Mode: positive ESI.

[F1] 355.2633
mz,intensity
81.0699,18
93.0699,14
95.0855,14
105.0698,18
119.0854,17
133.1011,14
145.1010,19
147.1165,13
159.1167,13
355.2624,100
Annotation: Ion formula C24H35O2+; adduct and structure open. Class: Steroids and steroid derivatives. May be an in-source fragment. Confidence 1.00. It comes off at 6.5 min.
Annotated peaks: 355.2624 = C24H35O2+ precursor; 159.1167 = C12H15+; 147.1165 = C11H15+; 145.1010 = C11H13+; 133.1011 = C10H13+; 119.0854 = C9H11+; 105.0698 = C8H9+; 95.0855 = C7H11+; 93.0699 = C7H9+; 81.0699 = C6H9+

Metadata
Sample origin: Mus musculus
Instrument: Q Exactive
Study: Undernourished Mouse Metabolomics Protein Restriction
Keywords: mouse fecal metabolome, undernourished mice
